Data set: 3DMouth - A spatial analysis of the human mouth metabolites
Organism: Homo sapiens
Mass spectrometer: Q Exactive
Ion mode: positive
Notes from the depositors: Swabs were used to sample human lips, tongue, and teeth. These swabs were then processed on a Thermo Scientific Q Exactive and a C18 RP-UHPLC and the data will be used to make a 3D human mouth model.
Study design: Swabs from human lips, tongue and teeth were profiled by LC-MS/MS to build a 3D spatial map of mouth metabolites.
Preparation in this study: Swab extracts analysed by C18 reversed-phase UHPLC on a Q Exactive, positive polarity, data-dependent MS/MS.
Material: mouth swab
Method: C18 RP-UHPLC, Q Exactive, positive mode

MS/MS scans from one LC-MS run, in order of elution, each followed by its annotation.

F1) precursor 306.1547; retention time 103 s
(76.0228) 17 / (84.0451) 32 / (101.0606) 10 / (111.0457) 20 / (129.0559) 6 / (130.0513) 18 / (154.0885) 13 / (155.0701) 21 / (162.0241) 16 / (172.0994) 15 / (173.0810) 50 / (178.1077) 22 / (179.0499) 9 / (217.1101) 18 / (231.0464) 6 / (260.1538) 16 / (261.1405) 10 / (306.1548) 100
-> The ion is C11H25NNaO7+. This ion alone may not settle the call. Estimated probability 0.95.
Assigned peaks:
  84.0451 C4H6NO+
  101.0606 C5H9O2+
  111.0457 C6H7O2+
  129.0559 C6H9O3+
  130.0513 C5H8NO3+
  154.0885 C8H12NO2+
  178.1077 C7H16NO4+
  306.1548 C11H25NNaO7+ (precursor)

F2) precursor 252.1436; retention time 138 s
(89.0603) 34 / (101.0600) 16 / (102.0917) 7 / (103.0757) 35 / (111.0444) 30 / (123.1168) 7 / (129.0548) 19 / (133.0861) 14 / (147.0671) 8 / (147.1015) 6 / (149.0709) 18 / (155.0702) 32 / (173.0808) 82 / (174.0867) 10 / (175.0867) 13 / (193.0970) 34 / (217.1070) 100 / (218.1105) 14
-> The ion is C10H22NO6+. Estimated probability 1.00.
Assigned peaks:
  89.0603 C4H9O2+
  101.0600 C5H9O2+
  103.0757 C5H11O2+
  111.0444 C6H7O2+
  123.1168 C9H15+
  129.0548 C6H9O3+
  133.0861 C6H13O3+
  147.0671 C6H11O4+
  147.1015 C7H15O3+

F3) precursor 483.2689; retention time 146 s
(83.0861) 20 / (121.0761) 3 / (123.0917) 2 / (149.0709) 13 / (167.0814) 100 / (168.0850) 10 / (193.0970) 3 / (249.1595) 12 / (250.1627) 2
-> No confident match or formula.

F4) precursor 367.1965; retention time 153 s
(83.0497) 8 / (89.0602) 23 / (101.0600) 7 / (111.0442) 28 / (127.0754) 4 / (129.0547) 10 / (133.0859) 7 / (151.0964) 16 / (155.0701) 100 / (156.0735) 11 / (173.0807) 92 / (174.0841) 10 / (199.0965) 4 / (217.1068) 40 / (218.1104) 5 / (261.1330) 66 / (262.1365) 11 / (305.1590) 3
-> Ion C16H31O9+, likely [M+H]+ of C16H30O9; structure open. Estimated probability 1.00.
Ranked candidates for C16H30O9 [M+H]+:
  0.16 O=C(O)CCCCC(=O)OCCOCCOCCOCCOCCO
  0.06 O=C(CCCCC(=O)OCCOCCOCCO)OCCOCCO (in silico)
  0.78 none of these
Assigned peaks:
  83.0497 C5H7O+
  89.0602 C4H9O2+
  101.0600 C5H9O2+
  111.0442 C6H7O2+
  127.0754 C7H11O2+
  129.0547 C6H9O3+
  133.0859 C6H13O3+
  151.0964 C6H15O4+
  261.1330 C12H21O6+

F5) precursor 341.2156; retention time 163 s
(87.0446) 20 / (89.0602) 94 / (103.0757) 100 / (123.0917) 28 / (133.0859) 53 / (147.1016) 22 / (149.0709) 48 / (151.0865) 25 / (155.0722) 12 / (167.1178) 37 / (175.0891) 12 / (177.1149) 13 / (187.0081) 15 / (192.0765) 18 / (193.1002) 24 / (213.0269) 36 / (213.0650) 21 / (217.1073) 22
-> Ion C15H33O8+, likely [M+H]+ of C15H32O8; structure open. Class: Organooxygen compounds. Estimated probability 0.96.
Ranked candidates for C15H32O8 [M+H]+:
  0.27 COCCOCCOCCOCCOCCOCCOCCO
  0.73 none of these
Assigned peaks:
  87.0446 C4H7O2+
  89.0602 C4H9O2+
  103.0757 C5H11O2+
  133.0859 C6H13O3+
  147.1016 C7H15O3+

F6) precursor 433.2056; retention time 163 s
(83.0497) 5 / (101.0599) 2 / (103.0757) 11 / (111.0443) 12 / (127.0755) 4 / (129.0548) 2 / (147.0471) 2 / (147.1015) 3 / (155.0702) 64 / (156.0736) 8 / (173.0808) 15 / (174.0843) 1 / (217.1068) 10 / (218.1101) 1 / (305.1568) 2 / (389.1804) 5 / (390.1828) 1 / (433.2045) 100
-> Ion C18H34NaO10+, likely [M+Na]+ of C18H34O10; structure open. This ion alone may not settle the call. Estimated probability 0.91.
Assigned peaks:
  83.0497 C5H7O+
  103.0757 C5H11O2+
  111.0443 C6H7O2+
  127.0755 C7H11O2+
  147.1015 C7H15O3+
  433.2045 C18H34NaO10+ (precursor)

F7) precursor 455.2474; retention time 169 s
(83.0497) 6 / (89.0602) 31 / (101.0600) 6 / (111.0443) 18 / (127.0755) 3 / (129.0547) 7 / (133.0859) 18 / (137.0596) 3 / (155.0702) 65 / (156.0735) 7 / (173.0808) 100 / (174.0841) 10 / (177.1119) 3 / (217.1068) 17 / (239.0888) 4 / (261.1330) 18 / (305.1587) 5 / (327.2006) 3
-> Ion C20H39O11+, likely [M+H]+ of C20H38O11; structure open. Estimated probability 0.98.
Ranked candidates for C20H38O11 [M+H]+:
  0.43 O=C(O)CCCCC(=O)OCCOCCOCCOCCOCCOCCOCCO
  0.57 none of these
Assigned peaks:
  83.0497 C5H7O+
  89.0602 C4H9O2+
  101.0600 C5H9O2+
  111.0443 C6H7O2+
  129.0547 C6H9O3+
  133.0859 C6H13O3+
  261.1330 C12H21O6+
  305.1587 C14H25O7+

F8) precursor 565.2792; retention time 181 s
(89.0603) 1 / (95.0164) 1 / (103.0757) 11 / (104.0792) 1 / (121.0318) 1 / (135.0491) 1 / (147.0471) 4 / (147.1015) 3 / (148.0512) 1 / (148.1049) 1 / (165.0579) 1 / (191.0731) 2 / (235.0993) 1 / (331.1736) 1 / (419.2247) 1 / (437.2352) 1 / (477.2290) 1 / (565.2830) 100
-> Ion C24H46NaO13+, likely [M+Na]+ of C24H46O13; structure open. This ion alone may not settle the call. Estimated probability 0.92.
Assigned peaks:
  89.0603 C4H9O2+
  103.0757 C5H11O2+
  147.1015 C7H15O3+
  235.0993 C13H15O4+
  419.2247 C18H36NaO9+
  477.2290 C20H38NaO11+ loss of C4H8O2
  565.2830 C24H46NaO13+ (precursor)

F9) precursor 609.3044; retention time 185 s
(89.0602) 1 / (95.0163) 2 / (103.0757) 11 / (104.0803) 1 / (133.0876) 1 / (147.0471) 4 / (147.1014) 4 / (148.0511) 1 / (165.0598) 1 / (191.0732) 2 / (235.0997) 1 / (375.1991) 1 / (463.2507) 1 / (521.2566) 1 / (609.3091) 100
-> Ion C26H50NaO14+, likely [M+Na]+ of C26H50O14; structure open. This ion alone may not settle the call. Estimated probability 0.91.
Assigned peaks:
  89.0602 C4H9O2+
  103.0757 C5H11O2+
  133.0876 C6H13O3+
  147.1014 C7H15O3+
  235.0997 C13H15O4+
  463.2507 C20H40NaO10+
  609.3091 C26H50NaO14+ (precursor)

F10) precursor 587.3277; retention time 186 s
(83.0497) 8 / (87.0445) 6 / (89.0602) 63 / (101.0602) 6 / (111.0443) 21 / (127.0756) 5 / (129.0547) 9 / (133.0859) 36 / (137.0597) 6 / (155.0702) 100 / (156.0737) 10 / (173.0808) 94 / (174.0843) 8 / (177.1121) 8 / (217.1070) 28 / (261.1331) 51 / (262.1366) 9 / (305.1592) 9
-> The ion is C26H51O14+. Estimated probability 0.99.
Assigned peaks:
  83.0497 C5H7O+
  87.0445 C4H7O2+
  89.0602 C4H9O2+
  101.0602 C5H9O2+
  111.0443 C6H7O2+
  127.0756 C7H11O2+
  129.0547 C6H9O3+
  133.0859 C6H13O3+
  137.0597 C8H9O2+
  177.1121 C8H17O4+
  261.1331 C12H21O6+
  305.1592 C14H25O7+

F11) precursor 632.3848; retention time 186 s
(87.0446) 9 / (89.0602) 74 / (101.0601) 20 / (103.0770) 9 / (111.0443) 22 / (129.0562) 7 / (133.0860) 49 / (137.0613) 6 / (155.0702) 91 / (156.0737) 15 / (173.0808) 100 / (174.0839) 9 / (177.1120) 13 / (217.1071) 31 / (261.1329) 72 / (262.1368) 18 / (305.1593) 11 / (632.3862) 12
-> Ion C28H58NO14+, likely [M+NH4]+ of C28H54O14; structure open. Estimated probability 0.97.
Ranked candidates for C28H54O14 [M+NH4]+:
  0.40 CCOCCOCCOCCOCCOCCOCCOCCOCCOCCOCCOC(=O)CCCCC(=O)O
  0.60 none of these
Assigned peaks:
  87.0446 C4H7O2+
  89.0602 C4H9O2+
  101.0601 C5H9O2+
  103.0770 C5H11O2+
  111.0443 C6H7O2+
  129.0562 C6H9O3+
  133.0860 C6H13O3+
  137.0613 C8H9O2+
  177.1120 C8H17O4+
  261.1329 C12H21O6+
  305.1593 C14H25O7+
  632.3862 C28H58NO14+ (precursor)

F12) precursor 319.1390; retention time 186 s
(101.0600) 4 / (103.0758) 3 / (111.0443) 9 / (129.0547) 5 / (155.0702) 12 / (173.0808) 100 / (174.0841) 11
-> The ion is C14H23O8+. Possibly formed in the source. Estimated probability 1.00.
Assigned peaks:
  101.0600 C5H9O2+
  111.0443 C6H7O2+
  129.0547 C6H9O3+

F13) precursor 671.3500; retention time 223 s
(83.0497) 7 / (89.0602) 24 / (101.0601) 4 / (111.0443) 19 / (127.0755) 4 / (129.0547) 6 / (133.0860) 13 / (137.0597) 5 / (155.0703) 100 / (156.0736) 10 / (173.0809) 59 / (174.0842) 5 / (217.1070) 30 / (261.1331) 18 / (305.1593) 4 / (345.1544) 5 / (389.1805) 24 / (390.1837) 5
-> Ion C30H55O16+, likely [M+H]+ of C30H54O16; structure open. Class: Carboxylic acids and derivatives. Estimated probability 0.93.
Ranked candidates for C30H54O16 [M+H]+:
  0.10 O=C(O)CCCCC(=O)OCCOCCOCCOCCOCCOCCOCCOCCOCCOC(=O)CCCCC(=O)O
  0.90 none of these
Assigned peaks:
  83.0497 C5H7O+
  89.0602 C4H9O2+
  101.0601 C5H9O2+
  111.0443 C6H7O2+
  127.0755 C7H11O2+
  129.0547 C6H9O3+
  133.0860 C6H13O3+
  137.0597 C8H9O2+
  261.1331 C12H21O6+
  345.1544 C16H25O8+
  389.1805 C18H29O9+

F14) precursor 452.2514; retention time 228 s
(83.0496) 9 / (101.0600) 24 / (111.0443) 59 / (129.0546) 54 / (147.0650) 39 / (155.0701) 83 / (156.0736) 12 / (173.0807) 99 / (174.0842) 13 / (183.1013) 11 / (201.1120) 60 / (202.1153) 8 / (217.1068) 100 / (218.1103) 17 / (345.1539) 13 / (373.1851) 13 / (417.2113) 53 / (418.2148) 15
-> Ion C20H38NO10+, likely [M+NH4]+ of C20H34O10; structure open. Class: Carboxylic acids and derivatives. Estimated probability 0.97.
Assigned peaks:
  83.0496 C5H7O+
  101.0600 C5H9O2+
  111.0443 C6H7O2+
  129.0546 C6H9O3+
  147.0650 C6H11O4+
  183.1013 C10H15O3+
  201.1120 C10H17O4+
  373.1851 C18H29O8+ loss of C2H9NO2
  417.2113 C20H33O9+ loss of H2O + NH3

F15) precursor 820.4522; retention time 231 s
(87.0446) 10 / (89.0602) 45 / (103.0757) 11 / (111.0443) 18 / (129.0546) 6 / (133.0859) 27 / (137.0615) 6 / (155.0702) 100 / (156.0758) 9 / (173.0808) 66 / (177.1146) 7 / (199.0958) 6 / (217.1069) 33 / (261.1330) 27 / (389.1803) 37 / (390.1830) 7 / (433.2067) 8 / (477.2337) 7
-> Ion C36H70NO19+, likely [M+NH4]+ of C36H66O19; structure open. Class: Carboxylic acids and derivatives. Estimated probability 0.95.
Assigned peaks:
  87.0446 C4H7O2+
  89.0602 C4H9O2+
  103.0757 C5H11O2+
  111.0443 C6H7O2+
  129.0546 C6H9O3+
  133.0859 C6H13O3+
  137.0615 C8H9O2+
  199.0958 C10H15O4+
  261.1330 C12H21O6+
  389.1803 C18H29O9+

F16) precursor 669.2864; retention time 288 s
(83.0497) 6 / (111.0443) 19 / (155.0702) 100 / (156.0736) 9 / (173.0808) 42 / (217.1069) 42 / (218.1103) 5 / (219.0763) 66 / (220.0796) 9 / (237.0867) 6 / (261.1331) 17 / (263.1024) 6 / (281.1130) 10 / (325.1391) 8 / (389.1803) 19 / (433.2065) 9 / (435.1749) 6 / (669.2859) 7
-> No annotation.

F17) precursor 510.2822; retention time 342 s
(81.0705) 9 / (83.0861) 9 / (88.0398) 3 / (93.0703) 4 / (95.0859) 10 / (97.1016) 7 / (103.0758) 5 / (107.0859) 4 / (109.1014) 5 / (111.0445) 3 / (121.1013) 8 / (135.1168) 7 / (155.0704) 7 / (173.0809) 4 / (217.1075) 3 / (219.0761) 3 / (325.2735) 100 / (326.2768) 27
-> The ion is C23H45NO9P+. Class: Glycerophospholipids. Estimated probability 0.94.
Assigned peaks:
  81.0705 C6H9+
  83.0861 C6H11+
  95.0859 C7H11+
  97.1016 C7H13+
  103.0758 C5H11O2+
  109.1014 C8H13+
  121.1013 C9H13+
  135.1168 C10H15+
  325.2735 C20H37O3+

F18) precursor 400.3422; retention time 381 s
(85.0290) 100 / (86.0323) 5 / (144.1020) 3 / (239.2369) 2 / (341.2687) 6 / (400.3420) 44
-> The ion is C23H46NO4+. Class: Fatty Acyls. Estimated probability 1.00.
Assigned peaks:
  85.0290 C4H5O2+
  341.2687 C20H37O4+ loss of C3H9N
  400.3420 C23H46NO4+ (precursor)
